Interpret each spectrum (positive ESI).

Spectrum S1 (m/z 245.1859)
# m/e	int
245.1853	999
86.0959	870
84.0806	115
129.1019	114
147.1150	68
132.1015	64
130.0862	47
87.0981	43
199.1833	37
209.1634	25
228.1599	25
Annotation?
Level 3: C12H24N2O3 | [M+H]+ | Leucylleucine or isomer | CC(C)CC(N)C(=O)NC(CC(C)C)C(=O)O The spectrum does not separate it from H-Leu-Ile-OH (CCC(C)C(NC(=O)C(N)CC(C)C)C(=O)O). Belongs to Carboxylic acids and derivatives. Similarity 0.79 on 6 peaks. RT = 2.6 min

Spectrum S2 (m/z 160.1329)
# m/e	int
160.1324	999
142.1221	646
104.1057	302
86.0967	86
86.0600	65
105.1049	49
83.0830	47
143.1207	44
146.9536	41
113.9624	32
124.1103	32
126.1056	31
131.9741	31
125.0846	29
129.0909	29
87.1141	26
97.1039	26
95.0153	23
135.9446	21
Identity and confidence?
Composition C8H18NO2+; not identified further. Confidence 1.00. RT = 2.4 min

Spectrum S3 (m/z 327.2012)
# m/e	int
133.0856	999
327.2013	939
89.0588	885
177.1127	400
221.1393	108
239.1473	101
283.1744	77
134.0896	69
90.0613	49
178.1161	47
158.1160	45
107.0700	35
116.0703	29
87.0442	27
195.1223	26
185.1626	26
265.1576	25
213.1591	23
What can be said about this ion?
Fragments: 283.1744 C12H27O7+, 239.1473 C10H23O6+, 133.0856 C6H13O3+, 89.0588 C4H9O2+. Best structure, with high confidence: heptaethylene glycol, OCCOCCOCCOCCOCCOCCOCCO (C14H30O8, [M+H]+). Class: Organooxygen compounds. Confidence 0.96. RT = 2.7 min.
Possible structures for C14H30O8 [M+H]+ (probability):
  0.96 heptaethylene glycol, OCCOCCOCCOCCOCCOCCOCCO
  0.04 none of these

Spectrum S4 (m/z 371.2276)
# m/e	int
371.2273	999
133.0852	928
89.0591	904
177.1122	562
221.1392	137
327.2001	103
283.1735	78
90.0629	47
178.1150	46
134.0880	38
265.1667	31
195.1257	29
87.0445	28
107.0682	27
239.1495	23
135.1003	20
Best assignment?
Main product ions: 327.2001 C14H31O8+, 283.1735 C12H27O7+, 177.1122 C8H17O4+, 133.0852 C6H13O3+, 89.0591 C4H9O2+. Best structure, with high confidence: Octaethylene glycol, OCCOCCOCCOCCOCCOCCOCCOCCO (C16H34O9, [M+H]+). Class: Organooxygen compounds. Confidence 0.90. RT = 2.8 min.
Possible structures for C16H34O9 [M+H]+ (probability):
  0.90 Octaethylene glycol, OCCOCCOCCOCCOCCOCCOCCOCCO
  0.10 none of these

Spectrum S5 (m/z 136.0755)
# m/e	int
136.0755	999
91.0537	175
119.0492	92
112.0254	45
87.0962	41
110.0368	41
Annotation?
Main product ions: 119.0492 C8H7O+, 91.0537 C7H7+. Composition C8H10NO+; not identified further. Possibly formed in the source. Confidence 1.00. RT = 0.5 min

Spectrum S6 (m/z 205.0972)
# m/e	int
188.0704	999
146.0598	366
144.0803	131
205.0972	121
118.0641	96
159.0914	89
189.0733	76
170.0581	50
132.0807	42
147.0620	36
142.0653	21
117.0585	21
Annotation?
Main product ions: 188.0704 C11H10NO2+, 146.0598 C9H8NO+. [M+H]+, C11H12N2O2, NC(Cc1c[nH]c2ccccc12)C(=O)O, Tryptophan [level 2] Alternative with the same formula: O=C(O)CNCc1c[nH]c2ccccc12. Belongs to Indoles and derivatives. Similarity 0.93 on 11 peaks. RT = 2.3 min

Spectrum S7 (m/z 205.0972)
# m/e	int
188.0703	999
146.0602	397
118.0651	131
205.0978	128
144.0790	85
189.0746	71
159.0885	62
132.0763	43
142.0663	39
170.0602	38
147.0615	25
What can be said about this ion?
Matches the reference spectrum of Tryptophan. Formula C11H12N2O2, ion [M+H]+, structure NC(Cc1c[nH]c2ccccc12)C(=O)O. Could also be O=C(O)CNCc1c[nH]c2ccccc12. (Indoles and derivatives). RT = 2.3 min

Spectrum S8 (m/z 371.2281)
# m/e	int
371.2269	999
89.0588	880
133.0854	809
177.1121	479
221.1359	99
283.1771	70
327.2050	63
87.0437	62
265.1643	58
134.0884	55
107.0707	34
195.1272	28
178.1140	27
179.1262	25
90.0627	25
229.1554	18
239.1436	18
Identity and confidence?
Best structure, with high confidence: Octaethylene glycol, OCCOCCOCCOCCOCCOCCOCCOCCO (C16H34O9, [M+H]+). Class: Organooxygen compounds. Confidence 0.90. RT = 2.8 min.
Possible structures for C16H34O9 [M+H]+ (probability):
  0.90 Octaethylene glycol, OCCOCCOCCOCCOCCOCCOCCOCCO
  0.10 none of these

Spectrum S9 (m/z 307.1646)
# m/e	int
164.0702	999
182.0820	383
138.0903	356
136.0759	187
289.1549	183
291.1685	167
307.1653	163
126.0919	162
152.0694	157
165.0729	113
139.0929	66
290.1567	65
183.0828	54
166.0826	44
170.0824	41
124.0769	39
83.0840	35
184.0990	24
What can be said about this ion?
Composition C16H23N2O4+; not identified further. Confidence 0.99. RT = 3.2 min

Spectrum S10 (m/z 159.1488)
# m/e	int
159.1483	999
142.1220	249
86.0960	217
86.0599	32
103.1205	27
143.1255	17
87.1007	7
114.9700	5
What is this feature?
Best structure, with high confidence: C3:0 Cadaverine, CCC(=O)NCCCCCN (C8H18N2O, [M+H]+). Class: Carboxylic acids and derivatives. Confidence 0.97. RT = 0.5 min.
Possible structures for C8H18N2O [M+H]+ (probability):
  0.97 C3:0 Cadaverine, CCC(=O)NCCCCCN
  0.03 none of these

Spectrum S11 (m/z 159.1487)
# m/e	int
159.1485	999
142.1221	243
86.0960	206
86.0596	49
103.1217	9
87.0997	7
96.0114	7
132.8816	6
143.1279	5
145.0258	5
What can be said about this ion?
Fragments: 142.1221 C8H16NO+, 86.0960 C5H12N+, 86.0596 C4H8NO+. Best structure, with high confidence: C3:0 Cadaverine, CCC(=O)NCCCCCN (C8H18N2O, [M+H]+). Class: Carboxylic acids and derivatives. Confidence 0.97. RT = 0.5 min.
Possible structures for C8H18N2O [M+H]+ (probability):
  0.97 C3:0 Cadaverine, CCC(=O)NCCCCCN
  0.03 none of these

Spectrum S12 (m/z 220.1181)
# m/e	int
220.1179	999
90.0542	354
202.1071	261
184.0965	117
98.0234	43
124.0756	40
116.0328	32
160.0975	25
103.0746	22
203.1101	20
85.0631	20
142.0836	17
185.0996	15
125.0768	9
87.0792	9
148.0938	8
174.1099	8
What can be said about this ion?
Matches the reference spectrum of pantothenic acid. Formula C9H17NO5, ion [M+H]+, structure CC(C)(CO)C(O)C(=O)NCCC(=O)O. Class: Organic oxygen compounds > Organooxygen compounds. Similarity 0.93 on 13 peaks. RT = 2.2 min

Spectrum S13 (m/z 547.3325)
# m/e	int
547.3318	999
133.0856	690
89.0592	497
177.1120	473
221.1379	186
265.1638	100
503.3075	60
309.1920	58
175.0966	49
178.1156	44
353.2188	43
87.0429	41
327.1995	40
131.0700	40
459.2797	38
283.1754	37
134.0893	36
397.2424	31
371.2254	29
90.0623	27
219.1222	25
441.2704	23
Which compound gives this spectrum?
Composition C24H51O13+; not identified further. Class: Organooxygen compounds. Confidence 0.99. RT = 3.1 min

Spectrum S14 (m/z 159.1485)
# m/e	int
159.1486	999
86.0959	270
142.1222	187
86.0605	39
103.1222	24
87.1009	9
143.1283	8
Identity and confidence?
Best structure, with high confidence: C3:0 Cadaverine, CCC(=O)NCCCCCN (C8H18N2O, [M+H]+). Class: Carboxylic acids and derivatives. Confidence 0.98. RT = 0.6 min.
Possible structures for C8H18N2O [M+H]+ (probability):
  0.98 C3:0 Cadaverine, CCC(=O)NCCCCCN
  0.02 none of these

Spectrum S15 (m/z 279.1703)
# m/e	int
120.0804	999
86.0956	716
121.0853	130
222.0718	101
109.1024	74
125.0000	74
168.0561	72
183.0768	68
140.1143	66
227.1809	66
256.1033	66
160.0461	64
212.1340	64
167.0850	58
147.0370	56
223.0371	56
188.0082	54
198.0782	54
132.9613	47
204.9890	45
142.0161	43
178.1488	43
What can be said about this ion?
Fragments: 120.0804 C8H10N+, 86.0956 C5H12N+. Ion C15H23N2O3+, likely [M+H]+ of C15H22N2O3; structure open. Class: Carboxylic acids and derivatives. Confidence 0.94. RT = 3.1 min

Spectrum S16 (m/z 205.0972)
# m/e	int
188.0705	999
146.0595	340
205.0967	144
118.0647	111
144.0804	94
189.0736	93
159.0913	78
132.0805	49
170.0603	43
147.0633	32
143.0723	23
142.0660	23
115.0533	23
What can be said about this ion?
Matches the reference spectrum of Tryptophan. Formula C11H12N2O2, ion [M+H]+, structure NC(Cc1c[nH]c2ccccc12)C(=O)O. Could also be O=C(O)CNCc1c[nH]c2ccccc12. Belongs to Organoheterocyclic compounds > Indoles and derivatives. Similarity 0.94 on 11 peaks. RT = 2.3 min

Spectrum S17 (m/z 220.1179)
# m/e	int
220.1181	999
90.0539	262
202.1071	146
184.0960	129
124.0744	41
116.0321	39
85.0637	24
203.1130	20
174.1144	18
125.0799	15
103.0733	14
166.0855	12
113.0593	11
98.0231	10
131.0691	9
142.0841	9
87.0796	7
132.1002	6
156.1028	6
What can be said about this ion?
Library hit: pantothenic acid; C9H17NO5; [M+H]+; CC(C)(CO)C(O)C(=O)NCCC(=O)O. Class: Organooxygen compounds. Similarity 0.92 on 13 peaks. RT = 2.1 min

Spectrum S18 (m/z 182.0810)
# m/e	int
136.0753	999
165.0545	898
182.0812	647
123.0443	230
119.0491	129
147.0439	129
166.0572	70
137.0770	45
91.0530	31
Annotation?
Neutral losses: H3N (ammonia) to 165.0545, CH2O2 (formic acid (or H2O + CO)) to 136.0753. Characteristic ions: 136.0753 tyrosine immonium. Tyrosine, C9H11NO3, [M+H]+, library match (level 2). SMILES NC(Cc1ccc(O)cc1)C(=O)O. Compound class: Organic acids and derivatives / Carboxylic acids and derivatives. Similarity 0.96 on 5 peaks. RT = 0.6 min

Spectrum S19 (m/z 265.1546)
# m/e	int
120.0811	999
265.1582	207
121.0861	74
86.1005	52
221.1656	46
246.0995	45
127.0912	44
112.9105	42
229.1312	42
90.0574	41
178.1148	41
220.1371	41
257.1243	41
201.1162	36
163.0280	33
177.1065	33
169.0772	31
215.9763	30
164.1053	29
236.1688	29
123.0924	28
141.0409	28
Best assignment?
Ion C14H21N2O3+, likely [M+H]+ of C14H20N2O3; structure open. Class: Carboxylic acids and derivatives. Confidence 0.96. RT = 2.6 min

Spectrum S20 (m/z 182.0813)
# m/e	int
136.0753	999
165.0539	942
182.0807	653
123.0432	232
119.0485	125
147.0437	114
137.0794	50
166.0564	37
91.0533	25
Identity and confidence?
Losses: H3N (ammonia) to 165.0539, CH2O2 (formic acid (or H2O + CO)) to 136.0753. Marker ions: 136.0753 tyrosine immonium. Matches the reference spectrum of Tyrosine. Formula C9H11NO3, ion [M+H]+, structure NC(Cc1ccc(O)cc1)C(=O)O. Compound class: Carboxylic acids and derivatives. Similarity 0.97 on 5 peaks. RT = 0.6 min

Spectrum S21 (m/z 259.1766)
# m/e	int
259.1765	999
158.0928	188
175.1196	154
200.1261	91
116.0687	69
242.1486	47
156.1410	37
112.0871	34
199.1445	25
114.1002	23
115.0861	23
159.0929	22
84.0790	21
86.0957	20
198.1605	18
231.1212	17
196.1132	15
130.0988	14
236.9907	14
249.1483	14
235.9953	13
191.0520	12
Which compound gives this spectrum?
Ion C11H23N4O3+, likely [M+H]+ of C11H22N4O3; structure open. Class: Carboxylic acids and derivatives. Confidence 0.94. RT = 2.3 min.
Possible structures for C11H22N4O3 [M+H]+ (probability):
  0.12 Arg-C5:0, CCCCC(=O)NC(CCCNC(=N)N)C(=O)O (in silico)
  0.06 CC(C)CC(=O)NC(CCCNC(=N)N)C(=O)O (in silico)
  0.82 none of these

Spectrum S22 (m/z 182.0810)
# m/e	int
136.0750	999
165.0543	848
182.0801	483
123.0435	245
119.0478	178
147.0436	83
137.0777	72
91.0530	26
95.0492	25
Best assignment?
Neutral losses: H3N (ammonia) to 165.0543, CH2O2 (formic acid (or H2O + CO)) to 136.0750. Diagnostic: 136.0750 tyrosine immonium. [M+H]+, C9H11NO3, NC(Cc1ccc(O)cc1)C(=O)O, Tyrosine [level 2]. (Carboxylic acids and derivatives). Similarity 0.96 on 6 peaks. RT = 0.5 min

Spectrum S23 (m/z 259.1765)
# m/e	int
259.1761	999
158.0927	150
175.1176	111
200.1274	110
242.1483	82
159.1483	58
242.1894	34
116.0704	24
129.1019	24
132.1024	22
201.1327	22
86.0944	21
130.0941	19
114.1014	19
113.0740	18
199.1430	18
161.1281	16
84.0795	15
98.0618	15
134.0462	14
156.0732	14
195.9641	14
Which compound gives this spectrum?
Main product ions: 242.1483 C11H20N3O3+, 200.1274 C10H18NO3+, 175.1176 C6H15N4O2+, 159.1483 C8H19N2O+, 158.0927 C6H12N3O2+, 116.0704 C5H10NO2+. Ion C11H23N4O3+, likely [M+H]+ of C11H22N4O3; structure open. Class: Carboxylic acids and derivatives. Confidence 0.94. RT = 2.3 min

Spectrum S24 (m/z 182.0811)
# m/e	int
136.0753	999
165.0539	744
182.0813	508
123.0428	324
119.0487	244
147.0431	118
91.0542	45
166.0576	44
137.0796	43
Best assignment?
Putatively Tyrosine (C9H11NO3, [M+H]+): NC(Cc1ccc(O)cc1)C(=O)O. Class: Organic acids and derivatives / Carboxylic acids and derivatives. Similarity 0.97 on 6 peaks. RT = 0.6 min

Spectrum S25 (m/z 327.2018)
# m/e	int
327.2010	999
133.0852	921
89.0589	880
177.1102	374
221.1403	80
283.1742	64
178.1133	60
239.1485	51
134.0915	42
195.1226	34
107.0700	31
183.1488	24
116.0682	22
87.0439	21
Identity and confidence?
Best structure, with high confidence: heptaethylene glycol, OCCOCCOCCOCCOCCOCCOCCO (C14H30O8, [M+H]+). Class: Organooxygen compounds. Confidence 0.96. RT = 2.7 min.
Possible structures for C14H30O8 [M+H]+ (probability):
  0.96 heptaethylene glycol, OCCOCCOCCOCCOCCOCCOCCO
  0.04 none of these

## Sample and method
Species: Homo sapiens
Acquired on: maXis impact HD
Preparation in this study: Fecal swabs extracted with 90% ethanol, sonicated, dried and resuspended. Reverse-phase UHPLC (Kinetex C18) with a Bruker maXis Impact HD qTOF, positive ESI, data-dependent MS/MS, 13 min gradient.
Extract: 90% ethanol-water
Method: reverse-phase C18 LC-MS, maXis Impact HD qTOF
Material: stool (fecal swab)
Study: American Gut Phase 1 - Metabolomics
Tags: human, stool, fecal, metabolome
Repository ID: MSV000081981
